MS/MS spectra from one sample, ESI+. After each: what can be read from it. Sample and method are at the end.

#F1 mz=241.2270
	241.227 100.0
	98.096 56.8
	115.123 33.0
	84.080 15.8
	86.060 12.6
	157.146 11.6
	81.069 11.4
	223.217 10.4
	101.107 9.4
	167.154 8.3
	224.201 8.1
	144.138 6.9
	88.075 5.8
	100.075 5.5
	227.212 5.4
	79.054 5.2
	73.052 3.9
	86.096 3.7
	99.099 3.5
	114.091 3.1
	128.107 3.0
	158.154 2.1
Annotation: Tentative composition C14H29N2O+. Estimated probability 0.78. tR 605 s.
Assigned peaks: 79.054 C6H7+; 81.069 C6H9+; 84.080 C5H10N+; 86.060 C4H8NO+; 86.096 C5H12N+; 88.075 C4H10NO+; 98.096 C6H12N+; 100.075 C5H10NO+; 101.107 C5H13N2+; 114.091 C6H12NO+; 115.123 C6H15N2+; 128.107 C7H14NO+; 144.138 C8H18NO+; 167.154 C10H19N2+; 223.217 C14H27N2+; 224.201 C14H26NO+; 227.212 C13H27N2O+; 241.227 C14H29N2O+ precursor

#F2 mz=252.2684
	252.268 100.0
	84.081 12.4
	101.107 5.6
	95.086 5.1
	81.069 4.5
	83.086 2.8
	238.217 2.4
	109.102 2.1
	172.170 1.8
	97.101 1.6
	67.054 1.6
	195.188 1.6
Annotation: Ion formula C17H34N+; adduct and structure open. Estimated probability 0.99. tR 657 s.
Assigned peaks: 67.054 C5H7+; 81.069 C6H9+; 83.086 C6H11+; 84.081 C5H10N+; 95.086 C7H11+; 97.101 C7H13+; 109.102 C8H13+; 252.268 C17H34N+ precursor

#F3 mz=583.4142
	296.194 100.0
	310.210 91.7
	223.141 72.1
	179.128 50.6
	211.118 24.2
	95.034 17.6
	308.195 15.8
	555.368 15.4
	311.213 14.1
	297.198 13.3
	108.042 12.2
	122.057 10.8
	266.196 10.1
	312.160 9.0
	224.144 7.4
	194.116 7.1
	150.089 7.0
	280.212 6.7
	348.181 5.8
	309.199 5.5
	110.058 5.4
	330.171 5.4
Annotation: Unassigned. tR 589 s.

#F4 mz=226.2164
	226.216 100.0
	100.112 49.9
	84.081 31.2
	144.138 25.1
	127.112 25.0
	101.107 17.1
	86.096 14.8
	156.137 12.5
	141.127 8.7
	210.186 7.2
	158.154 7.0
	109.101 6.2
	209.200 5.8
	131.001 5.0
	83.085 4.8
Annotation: Ion formula C14H28NO+; adduct and structure open. Estimated probability 0.99. tR 604 s.
Assigned peaks: 83.085 C6H11+; 84.081 C5H10N+; 86.096 C5H12N+; 100.112 C6H14N+; 109.101 C8H13+; 127.112 C8H15O+; 141.127 C9H17O+; 144.138 C8H18NO+; 156.137 C9H18NO+; 158.154 C9H20NO+; 210.186 C13H24NO+; 226.216 C14H28NO+ precursor

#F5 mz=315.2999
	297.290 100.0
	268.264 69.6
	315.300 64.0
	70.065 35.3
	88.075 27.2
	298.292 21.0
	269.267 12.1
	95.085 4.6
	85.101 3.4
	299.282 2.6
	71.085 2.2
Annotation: Likely formula C18H38N2O2 ([M+H]+, ion C18H39N2O2+). Estimated probability 0.76. tR 597 s.
Assigned peaks: 70.065 C4H8N+; 88.075 C4H10NO+; 95.085 C7H11+; 268.264 C17H34NO+; 297.290 C18H37N2O+; 315.300 C18H39N2O2+ precursor

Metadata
Source: Burkholderia
Instrument: impact
Preparation in this study: Cultures grown in LB for 24 or 48 h, extracted with ethyl acetate or solid-phase extraction, resuspended in solvent; LC-MS/MS on a Bruker impact QTOF.
Extract: ethyl acetate
Strain: Burkholderia cenocepacia K56-2
Medium: LB
Project: Burkholderia trimethoprim LB
Keywords: Burkholderia, Trimethoprim
